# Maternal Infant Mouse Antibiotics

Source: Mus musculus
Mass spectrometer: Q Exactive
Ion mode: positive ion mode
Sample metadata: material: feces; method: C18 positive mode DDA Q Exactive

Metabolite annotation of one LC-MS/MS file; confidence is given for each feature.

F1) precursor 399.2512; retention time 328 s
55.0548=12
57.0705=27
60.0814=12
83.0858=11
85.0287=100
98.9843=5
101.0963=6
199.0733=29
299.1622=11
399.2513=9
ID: C18H39O7P, seen as [M+H]+; assigned to Tri(butoxyethyl)phosphate, CCCCOCCOP(=O)(OCCOCCCC)OCCOCCCC. Class: Organic phosphoric acids and derivatives. Estimated probability 0.92.
Chance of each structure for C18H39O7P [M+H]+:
Tri(butoxyethyl)phosphate, CCCCOCCOP(=O)(OCCOCCCC)OCCOCCCC (0.92)
not listed (0.08)
Peak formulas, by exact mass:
399.2513 = C18H40O7P+ precursor
299.1622 = C12H28O6P+ from *OP(=O)(OCCOCCCC)OCCOCCCC
199.0733 = C6H16O5P+
101.0963 = C6H13O+ from *CCOCCCC
98.9843 = H4O4P+
85.0287 = C4H5O2+
83.0858 = C6H11+
57.0705 = C4H9+ from *CCCC
55.0548 = C4H7+

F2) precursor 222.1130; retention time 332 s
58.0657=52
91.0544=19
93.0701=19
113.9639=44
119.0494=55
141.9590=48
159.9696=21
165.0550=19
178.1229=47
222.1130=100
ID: The ion is C12H16NO3+. Estimated probability 1.00.
Peak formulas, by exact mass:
222.1130 = C12H16NO3+ precursor
178.1229 = C11H16NO+ (loss of CO2)
165.0550 = C9H9O3+ (loss of C3H7N)
119.0494 = C8H7O+
93.0701 = C7H9+
91.0544 = C7H7+
58.0657 = C3H8N+

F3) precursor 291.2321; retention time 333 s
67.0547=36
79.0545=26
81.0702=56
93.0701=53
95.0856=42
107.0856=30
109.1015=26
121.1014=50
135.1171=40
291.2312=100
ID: The ion is C19H31O2+. Estimated probability 1.00.
Peak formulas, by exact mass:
291.2312 = C19H31O2+ precursor
135.1171 = C10H15+
109.1015 = C8H13+
107.0856 = C8H11+
95.0856 = C7H11+
93.0701 = C7H9+
81.0702 = C6H9+
79.0545 = C6H7+
67.0547 = C5H7+

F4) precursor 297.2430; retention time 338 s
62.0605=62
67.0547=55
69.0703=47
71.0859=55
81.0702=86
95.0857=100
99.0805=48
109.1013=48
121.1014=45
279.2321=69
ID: The ion is C18H33O3+. Estimated probability 1.00.
Peak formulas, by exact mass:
279.2321 = C18H31O2+ (loss of H2O)
109.1013 = C8H13+
99.0805 = C6H11O+
95.0857 = C7H11+
81.0702 = C6H9+
71.0859 = C5H11+
69.0703 = C5H9+
67.0547 = C5H7+

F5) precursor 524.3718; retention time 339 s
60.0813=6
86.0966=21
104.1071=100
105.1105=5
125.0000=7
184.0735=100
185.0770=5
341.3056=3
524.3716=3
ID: Lipid: LPC 18:0 (C26H54NO7P, [M+H]+). The spectrum gives chain length, not branching or attachment site.
Peak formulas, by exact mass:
524.3716 = C26H55NO7P+ precursor
184.0735 = C5H15NO4P+
125.0000 = C2H6O4P+
104.1071 = C5H14NO+
86.0966 = C5H12N+
60.0813 = C3H10N+

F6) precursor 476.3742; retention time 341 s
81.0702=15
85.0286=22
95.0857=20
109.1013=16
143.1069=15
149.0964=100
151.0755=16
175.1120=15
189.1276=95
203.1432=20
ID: The ion is C29H50NO4+. Class: Prenol lipids. Estimated probability 0.98.
Peak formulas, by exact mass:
203.1432 = C14H19O+
189.1276 = C13H17O+
175.1120 = C12H15O+
151.0755 = C9H11O2+
149.0964 = C10H13O+
143.1069 = C8H15O2+
109.1013 = C8H13+
95.0857 = C7H11+
85.0286 = C4H5O2+
81.0702 = C6H9+

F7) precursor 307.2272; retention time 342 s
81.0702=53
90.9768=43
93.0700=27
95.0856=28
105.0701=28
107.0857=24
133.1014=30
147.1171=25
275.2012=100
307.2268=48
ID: The ion is C19H31O3+. Estimated probability 1.00.
Chance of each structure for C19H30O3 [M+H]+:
CCC=CCC1C(=O)C=CC1CCCCCCCC(=O)OC (0.10)
not listed (0.90)
Peak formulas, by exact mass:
307.2268 = C19H31O3+ precursor
275.2012 = C18H27O2+ (loss of CH4O)
147.1171 = C11H15+
133.1014 = C10H13+
107.0857 = C8H11+
105.0701 = C8H9+
95.0856 = C7H11+
93.0700 = C7H9+
81.0702 = C6H9+

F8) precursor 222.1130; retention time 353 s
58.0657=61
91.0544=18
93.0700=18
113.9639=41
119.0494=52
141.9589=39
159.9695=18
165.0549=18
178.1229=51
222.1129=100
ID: The ion is C12H16NO3+. Estimated probability 1.00.
Peak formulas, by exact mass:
222.1129 = C12H16NO3+ precursor
178.1229 = C11H16NO+ (loss of CO2)
165.0549 = C9H9O3+ (loss of C3H7N)
119.0494 = C8H7O+
93.0700 = C7H9+
91.0544 = C7H7+
58.0657 = C3H8N+

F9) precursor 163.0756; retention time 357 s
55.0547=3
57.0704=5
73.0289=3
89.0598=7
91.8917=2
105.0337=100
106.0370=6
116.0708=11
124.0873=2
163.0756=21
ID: The ion is C10H11O2+. Possibly formed in the source. Estimated probability 1.00.
Peak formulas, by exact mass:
163.0756 = C10H11O2+ precursor
105.0337 = C7H5O+ (loss of C3H6O)

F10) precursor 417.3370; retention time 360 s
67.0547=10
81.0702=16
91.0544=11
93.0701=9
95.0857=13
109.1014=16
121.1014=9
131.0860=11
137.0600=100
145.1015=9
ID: The ion is C27H45O3+. Estimated probability 0.95.
Peak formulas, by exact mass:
145.1015 = C11H13+
137.0600 = C8H9O2+
131.0860 = C10H11+
109.1014 = C8H13+
95.0857 = C7H11+
93.0701 = C7H9+
91.0544 = C7H7+
81.0702 = C6H9+
67.0547 = C5H7+

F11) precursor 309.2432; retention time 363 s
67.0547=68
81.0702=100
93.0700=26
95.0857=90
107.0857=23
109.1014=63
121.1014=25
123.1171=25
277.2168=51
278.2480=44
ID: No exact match. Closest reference: FA 18:2;O methyl ester ([M+H-H2O]+ 293.2475), shifted by +15.9949 (+O). 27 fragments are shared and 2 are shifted. That gives C19H33O3+. Likely change: an extra oxygen (hydroxylated or oxidized form). Treat the relationship as a lead only.
Peak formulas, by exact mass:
277.2168 = C18H29O2+ (loss of CH4O)
123.1171 = C9H15+
109.1014 = C8H13+
107.0857 = C8H11+
95.0857 = C7H11+
93.0700 = C7H9+
81.0702 = C6H9+
67.0547 = C5H7+

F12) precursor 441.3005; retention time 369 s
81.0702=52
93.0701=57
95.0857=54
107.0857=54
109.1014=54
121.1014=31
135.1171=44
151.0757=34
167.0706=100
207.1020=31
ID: The ion is C28H41O4+. Class: Prenol lipids. Estimated probability 0.99.
Peak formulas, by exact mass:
207.1020 = C12H15O3+
167.0706 = C9H11O3+
151.0757 = C9H11O2+
135.1171 = C10H15+
109.1014 = C8H13+
107.0857 = C8H11+
95.0857 = C7H11+
93.0701 = C7H9+
81.0702 = C6H9+

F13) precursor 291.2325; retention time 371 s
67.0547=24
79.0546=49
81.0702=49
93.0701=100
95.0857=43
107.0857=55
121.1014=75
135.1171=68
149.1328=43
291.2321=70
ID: The ion is C19H31O2+. Class: Fatty Acyls. Estimated probability 1.00.
Peak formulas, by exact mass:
291.2321 = C19H31O2+ precursor
149.1328 = C11H17+
135.1171 = C10H15+
107.0857 = C8H11+
95.0857 = C7H11+
93.0701 = C7H9+
81.0702 = C6H9+
79.0546 = C6H7+
67.0547 = C5H7+

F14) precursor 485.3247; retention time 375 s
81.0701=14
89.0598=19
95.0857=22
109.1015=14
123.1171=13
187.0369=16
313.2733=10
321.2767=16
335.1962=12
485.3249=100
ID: The ion is C28H46NaO5+. This ion alone may not settle the call. Estimated probability 0.94.
Peak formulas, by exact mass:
485.3249 = C28H46NaO5+ precursor
321.2767 = C19H38NaO2+
313.2733 = C19H37O3+
187.0369 = C9H8NaO3+
123.1171 = C9H15+
109.1015 = C8H13+
95.0857 = C7H11+
81.0701 = C6H9+

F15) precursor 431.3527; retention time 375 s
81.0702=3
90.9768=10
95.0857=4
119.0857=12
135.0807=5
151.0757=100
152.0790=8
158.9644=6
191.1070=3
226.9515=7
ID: The ion is C28H47O3+. This ion alone may not settle the call. Estimated probability 0.92.
Peak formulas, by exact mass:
151.0757 = C9H11O2+
135.0807 = C9H11O+
119.0857 = C9H11+
95.0857 = C7H11+

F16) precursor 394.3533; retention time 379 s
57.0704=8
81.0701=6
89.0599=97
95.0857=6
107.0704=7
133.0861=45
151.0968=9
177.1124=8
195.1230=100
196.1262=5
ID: Ion C21H48NO5+, likely [M+NH4]+ of C21H44O5; structure open. Class: Organooxygen compounds. Estimated probability 0.97.
Chance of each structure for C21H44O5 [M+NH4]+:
2-[2-[2-(2-tridecoxyethoxy)ethoxy]ethoxy]ethanol, CCCCCCCCCCCCCOCCOCCOCCOCCO (0.13)
2-[2-[2-(2-tridecan-7-yloxyethoxy)ethoxy]ethoxy]ethanol, CCCCCCC(CCCCCC)OCCOCCOCCOCCO (0.06)
CCCCCCCCCCCC(C)OCCOCCOCCOCCO (in silico) (0.04)
not listed (0.77)
Peak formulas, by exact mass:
195.1230 = C8H19O5+
151.0968 = C6H15O4+
107.0704 = C4H11O3+
95.0857 = C7H11+
81.0701 = C6H9+
57.0704 = C4H9+

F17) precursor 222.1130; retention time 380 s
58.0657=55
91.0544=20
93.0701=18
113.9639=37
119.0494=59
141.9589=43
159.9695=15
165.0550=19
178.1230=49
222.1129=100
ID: The ion is C12H16NO3+. Estimated probability 1.00.
Peak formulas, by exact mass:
222.1129 = C12H16NO3+ precursor
178.1230 = C11H16NO+ (loss of CO2)
165.0550 = C9H9O3+ (loss of C3H7N)
119.0494 = C8H7O+
93.0701 = C7H9+
91.0544 = C7H7+
58.0657 = C3H8N+

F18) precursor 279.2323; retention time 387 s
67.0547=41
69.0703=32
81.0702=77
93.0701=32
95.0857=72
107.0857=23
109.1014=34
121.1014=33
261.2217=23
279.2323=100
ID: The ion is C18H31O2+. Class: Fatty Acyls. Estimated probability 1.00.
Peak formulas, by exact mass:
279.2323 = C18H31O2+ precursor
261.2217 = C18H29O+ (loss of H2O)
109.1014 = C8H13+
107.0857 = C8H11+
95.0857 = C7H11+
93.0701 = C7H9+
81.0702 = C6H9+
69.0703 = C5H9+
67.0547 = C5H7+

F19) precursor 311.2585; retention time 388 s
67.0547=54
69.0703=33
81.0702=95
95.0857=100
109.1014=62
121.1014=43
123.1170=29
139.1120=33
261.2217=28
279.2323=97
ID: The ion is C19H35O3+. Class: Fatty Acyls. Estimated probability 1.00.
Peak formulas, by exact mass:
279.2323 = C18H31O2+ (loss of CH4O)
261.2217 = C18H29O+ (loss of CH6O2)
139.1120 = C9H15O+
123.1170 = C9H15+
109.1014 = C8H13+
95.0857 = C7H11+
81.0702 = C6H9+
69.0703 = C5H9+
67.0547 = C5H7+

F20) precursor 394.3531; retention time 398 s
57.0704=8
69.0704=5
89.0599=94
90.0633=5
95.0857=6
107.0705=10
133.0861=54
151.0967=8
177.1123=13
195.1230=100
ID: Ion C21H48NO5+, likely [M+NH4]+ of C21H44O5; structure open. Class: Organooxygen compounds. Estimated probability 0.97.
Chance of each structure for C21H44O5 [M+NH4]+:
2-[2-[2-(2-tridecoxyethoxy)ethoxy]ethoxy]ethanol, CCCCCCCCCCCCCOCCOCCOCCOCCO (0.13)
2-[2-[2-(2-tridecan-7-yloxyethoxy)ethoxy]ethoxy]ethanol, CCCCCCC(CCCCCC)OCCOCCOCCOCCO (0.06)
CCCCCCCCCCCC(C)OCCOCCOCCOCCO (in silico) (0.04)
not listed (0.77)
Peak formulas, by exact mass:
195.1230 = C8H19O5+
151.0967 = C6H15O4+
107.0705 = C4H11O3+
95.0857 = C7H11+
69.0704 = C5H9+
57.0704 = C4H9+

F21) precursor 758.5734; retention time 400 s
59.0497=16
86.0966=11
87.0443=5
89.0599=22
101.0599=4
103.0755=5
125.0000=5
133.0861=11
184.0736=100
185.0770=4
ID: PC 34:2, C42H80NO8P, [M+H]+; phosphatidylcholine by its class-specific fragments. Only the total of carbons and double bonds is known.
Peak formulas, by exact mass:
184.0736 = C5H15NO4P+
125.0000 = C2H6O4P+
103.0755 = C5H11O2+
87.0443 = C4H7O2+
86.0966 = C5H12N+
59.0497 = C3H7O+

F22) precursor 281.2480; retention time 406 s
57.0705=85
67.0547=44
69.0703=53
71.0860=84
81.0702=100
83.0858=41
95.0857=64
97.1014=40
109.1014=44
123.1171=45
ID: The ion is C18H33O2+. Class: Fatty Acyls. Estimated probability 1.00.
Peak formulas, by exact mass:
123.1171 = C9H15+
109.1014 = C8H13+
97.1014 = C7H13+
95.0857 = C7H11+
83.0858 = C6H11+
81.0702 = C6H9+
71.0860 = C5H11+
69.0703 = C5H9+
67.0547 = C5H7+
57.0705 = C4H9+

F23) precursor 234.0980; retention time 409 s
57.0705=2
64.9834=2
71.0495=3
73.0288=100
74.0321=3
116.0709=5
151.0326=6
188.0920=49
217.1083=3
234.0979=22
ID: The ion is C9H16NO6+. Class: Carboxylic acids and derivatives. Estimated probability 0.99.
Chance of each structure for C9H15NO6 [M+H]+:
2-[bis(2-formyloxyethyl)amino]ethyl formate, O=COCCN(CCOC=O)CCOC=O (0.42)
3-[bis(2-formyloxyethyl)amino]propanoic acid, O=COCCN(CCOC=O)CCC(=O)O (0.05)
3-[bis(2-carboxyethyl)amino]propanoic acid, O=C(O)CCN(CCC(=O)O)CCC(=O)O (0.04)
not listed (0.49)
Peak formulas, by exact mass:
234.0979 = C9H16NO6+ precursor
188.0920 = C8H14NO4+ (loss of CH2O2)
116.0709 = C5H10NO2+
73.0288 = C3H5O2+

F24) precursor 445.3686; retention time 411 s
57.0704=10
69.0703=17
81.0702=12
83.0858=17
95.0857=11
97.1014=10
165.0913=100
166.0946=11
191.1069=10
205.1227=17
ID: Ion C29H49O3+, likely [M+H]+ of C29H48O3; structure open. Class: Prenol lipids. Estimated probability 0.71.
Chance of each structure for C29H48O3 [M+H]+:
Cc1c(C)c2c(c(C)c1O)CC(=O)C(C)(CCCC(C)CCCC(C)CCCC(C)C)O2 (0.09)
Cc1c(C)c2c(c(C)c1O)CCC(C)(CCCC(C)CCCC(C)CCCC1(C)CO1)O2 (in silico) (0.07)
Cc1c(C)c2c(c(C)c1O)CCC(C)(CCCC(C)CCCC(C)CCC1OC1(C)C)O2 (in silico) (0.03)
not listed (0.81)
Peak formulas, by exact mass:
205.1227 = C13H17O2+
191.1069 = C12H15O2+
165.0913 = C10H13O2+
97.1014 = C7H13+
95.0857 = C7H11+
83.0858 = C6H11+
81.0702 = C6H9+
69.0703 = C5H9+
57.0704 = C4H9+

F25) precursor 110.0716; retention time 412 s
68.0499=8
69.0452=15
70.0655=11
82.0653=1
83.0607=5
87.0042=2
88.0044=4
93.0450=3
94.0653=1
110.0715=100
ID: The ion is C5H8N3+. Estimated probability 1.00.
Peak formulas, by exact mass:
110.0715 = C5H8N3+ precursor
93.0450 = C5H5N2+ (loss of NH3)
83.0607 = C4H7N2+ (loss of HCN)
70.0655 = C4H8N+ (loss of CN2)
69.0452 = C3H5N2+ (loss of C2H3N)
68.0499 = C4H6N+ (loss of CH2N2)

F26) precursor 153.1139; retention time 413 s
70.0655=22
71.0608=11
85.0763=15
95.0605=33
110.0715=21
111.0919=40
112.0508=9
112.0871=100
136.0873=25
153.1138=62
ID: The ion is C7H13N4+. Estimated probability 0.98.
Peak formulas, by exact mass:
153.1138 = C7H13N4+ precursor
136.0873 = C7H10N3+ (loss of NH3)
112.0871 = C5H10N3+ (loss of C2H3N)
111.0919 = C6H11N2+ (loss of CH2N2)
110.0715 = C5H8N3+ (loss of C2H5N)
95.0605 = C5H7N2+ (loss of C2H6N2)
85.0763 = C4H9N2+ (loss of C3H4N2)
71.0608 = C3H7N2+ (loss of C4H6N2)
70.0655 = C4H8N+ (loss of C3H5N3)

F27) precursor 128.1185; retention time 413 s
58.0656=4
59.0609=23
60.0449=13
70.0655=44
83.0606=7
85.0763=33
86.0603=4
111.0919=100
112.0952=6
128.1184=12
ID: The ion is C6H14N3+. Estimated probability 1.00.
Chance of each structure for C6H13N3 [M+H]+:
2-(2-methyl-4,5-dihydroimidazol-1-yl)ethanamine, CC1=NCCN1CCN (0.10)
not listed (0.90)
Peak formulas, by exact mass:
128.1184 = C6H14N3+ precursor
111.0919 = C6H11N2+ (loss of NH3)
85.0763 = C4H9N2+ (loss of C2H5N)
83.0606 = C4H7N2+ (loss of C2H7N)
70.0655 = C4H8N+ (loss of C2H6N2)
59.0609 = C2H7N2+ (loss of C4H7N)

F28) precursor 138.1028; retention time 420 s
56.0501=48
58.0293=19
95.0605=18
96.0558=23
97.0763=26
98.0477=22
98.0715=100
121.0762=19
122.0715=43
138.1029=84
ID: The ion is C7H12N3+. Estimated probability 0.96.
Peak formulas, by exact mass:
138.1029 = C7H12N3+ precursor
122.0715 = C6H8N3+ (loss of CH4)
121.0762 = C7H9N2+ (loss of NH3)
98.0715 = C4H8N3+ (loss of C3H4)
97.0763 = C5H9N2+ (loss of C2H3N)
96.0558 = C4H6N3+ (loss of C3H6)
95.0605 = C5H7N2+ (loss of C2H5N)
56.0501 = C3H6N+ (loss of C4H6N2)

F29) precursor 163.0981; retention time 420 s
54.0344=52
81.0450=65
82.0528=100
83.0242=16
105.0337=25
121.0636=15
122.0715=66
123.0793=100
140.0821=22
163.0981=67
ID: The ion is C8H11N4+. Estimated probability 1.00.
Peak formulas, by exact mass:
163.0981 = C8H11N4+ precursor
123.0793 = C6H9N3+•
122.0715 = C6H8N3+ (loss of C2H3N)
121.0636 = C6H7N3+•
81.0450 = C4H5N2+ (loss of C4H6N2)
54.0344 = C3H4N+

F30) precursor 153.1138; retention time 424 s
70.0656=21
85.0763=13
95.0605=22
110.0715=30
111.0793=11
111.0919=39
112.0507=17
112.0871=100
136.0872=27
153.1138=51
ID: The ion is C7H13N4+. Estimated probability 0.98.
Peak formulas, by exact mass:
153.1138 = C7H13N4+ precursor
136.0872 = C7H10N3+ (loss of NH3)
112.0871 = C5H10N3+ (loss of C2H3N)
111.0919 = C6H11N2+ (loss of CH2N2)
110.0715 = C5H8N3+ (loss of C2H5N)
95.0605 = C5H7N2+ (loss of C2H6N2)
85.0763 = C4H9N2+ (loss of C3H4N2)
70.0656 = C4H8N+ (loss of C3H5N3)

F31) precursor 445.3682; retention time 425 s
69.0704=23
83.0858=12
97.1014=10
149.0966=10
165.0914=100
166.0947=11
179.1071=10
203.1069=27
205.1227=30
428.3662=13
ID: The ion is C29H49O3+. Class: Prenol lipids. Estimated probability 1.00.
Peak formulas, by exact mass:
428.3662 = C29H48O2+•
205.1227 = C13H17O2+
203.1069 = C13H15O2+
179.1071 = C11H15O2+
165.0914 = C10H13O2+
149.0966 = C10H13O+
97.1014 = C7H13+
83.0858 = C6H11+
69.0704 = C5H9+

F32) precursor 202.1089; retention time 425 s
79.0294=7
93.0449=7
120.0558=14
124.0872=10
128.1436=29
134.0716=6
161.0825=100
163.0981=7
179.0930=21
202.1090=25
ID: The ion is C10H12N5+. Estimated probability 0.98.
Peak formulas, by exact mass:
202.1090 = C10H12N5+ precursor
163.0981 = C8H11N4+ (loss of C2HN)
161.0825 = C8H9N4+ (loss of C2H3N)
134.0716 = C7H8N3+ (loss of C3H4N2)
124.0872 = C6H10N3+ (loss of C4H2N2)
120.0558 = C6H6N3+ (loss of C4H6N2)
93.0449 = C5H5N2+
79.0294 = C4H3N2+

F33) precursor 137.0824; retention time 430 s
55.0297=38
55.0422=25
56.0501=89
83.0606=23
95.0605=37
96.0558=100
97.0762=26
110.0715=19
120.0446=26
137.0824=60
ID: The ion is C6H9N4+. Estimated probability 0.96.
Peak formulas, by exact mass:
137.0824 = C6H9N4+ precursor
110.0715 = C5H8N3+ (loss of HCN)
97.0762 = C5H9N2+ (loss of CN2)
96.0558 = C4H6N3+ (loss of C2H3N)
95.0605 = C5H7N2+ (loss of CH2N2)
83.0606 = C4H7N2+ (loss of C2H2N2)
56.0501 = C3H6N+ (loss of C3H3N3)
55.0297 = C2H3N2+ (loss of C4H6N2)

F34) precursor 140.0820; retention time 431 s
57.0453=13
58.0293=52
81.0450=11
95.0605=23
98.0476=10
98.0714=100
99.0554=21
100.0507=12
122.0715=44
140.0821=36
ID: The ion is C6H10N3O+. Estimated probability 0.99.
Peak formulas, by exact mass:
140.0821 = C6H10N3O+ precursor
122.0715 = C6H8N3+ (loss of H2O)
100.0507 = C3H6N3O+ (loss of C3H4)
99.0554 = C4H7N2O+ (loss of C2H3N)
98.0714 = C4H8N3+ (loss of C2H2O)
95.0605 = C5H7N2+ (loss of CH3NO)
81.0450 = C4H5N2+ (loss of C2H5NO)
58.0293 = C2H4NO+ (loss of C4H6N2)
57.0453 = C2H5N2+ (loss of C4H5NO)

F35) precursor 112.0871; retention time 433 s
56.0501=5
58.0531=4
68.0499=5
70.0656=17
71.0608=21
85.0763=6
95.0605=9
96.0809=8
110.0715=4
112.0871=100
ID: The ion is C5H10N3+. Estimated probability 1.00.
Peak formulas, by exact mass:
112.0871 = C5H10N3+ precursor
95.0605 = C5H7N2+ (loss of NH3)
85.0763 = C4H9N2+ (loss of HCN)
71.0608 = C3H7N2+ (loss of C2H3N)
70.0656 = C4H8N+ (loss of CH2N2)
68.0499 = C4H6N+ (loss of CH4N2)
56.0501 = C3H6N+ (loss of C2H4N2)

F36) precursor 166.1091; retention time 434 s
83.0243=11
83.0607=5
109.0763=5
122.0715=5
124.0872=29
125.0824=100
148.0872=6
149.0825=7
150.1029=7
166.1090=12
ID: The ion is C7H12N5+. Estimated probability 1.00.
Peak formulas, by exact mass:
166.1090 = C7H12N5+ precursor
149.0825 = C7H9N4+ (loss of NH3)
125.0824 = C5H9N4+ (loss of C2H3N)
124.0872 = C6H10N3+ (loss of CH2N2)
122.0715 = C6H8N3+ (loss of CH4N2)
109.0763 = C6H9N2+ (loss of CH3N3)
83.0607 = C4H7N2+ (loss of C3H5N3)

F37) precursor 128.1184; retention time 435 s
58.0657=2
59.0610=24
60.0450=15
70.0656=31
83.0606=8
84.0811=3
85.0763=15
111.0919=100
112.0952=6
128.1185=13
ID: The ion is C6H14N3+. Estimated probability 1.00.
Chance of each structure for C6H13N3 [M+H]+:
2-(2-methyl-4,5-dihydroimidazol-1-yl)ethanamine, CC1=NCCN1CCN (0.10)
not listed (0.90)
Peak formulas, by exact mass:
128.1185 = C6H14N3+ precursor
111.0919 = C6H11N2+ (loss of NH3)
85.0763 = C4H9N2+ (loss of C2H5N)
83.0606 = C4H7N2+ (loss of C2H7N)
70.0656 = C4H8N+ (loss of C2H6N2)
59.0610 = C2H7N2+ (loss of C4H7N)

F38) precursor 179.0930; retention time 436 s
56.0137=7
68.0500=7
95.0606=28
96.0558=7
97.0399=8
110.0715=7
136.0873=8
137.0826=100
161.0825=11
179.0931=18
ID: The ion is C8H11N4O+. Estimated probability 0.96.
Peak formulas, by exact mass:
179.0931 = C8H11N4O+ precursor
161.0825 = C8H9N4+ (loss of H2O)
137.0826 = C6H9N4+ (loss of C2H2O)
136.0873 = C7H10N3+ (loss of HNCO)
110.0715 = C5H8N3+ (loss of C3H3NO)
97.0399 = C4H5N2O+ (loss of C4H6N2)
96.0558 = C4H6N3+ (loss of C4H5NO)
95.0606 = C5H7N2+ (loss of C3H4N2O)
68.0500 = C4H6N+
56.0137 = C2H2NO+
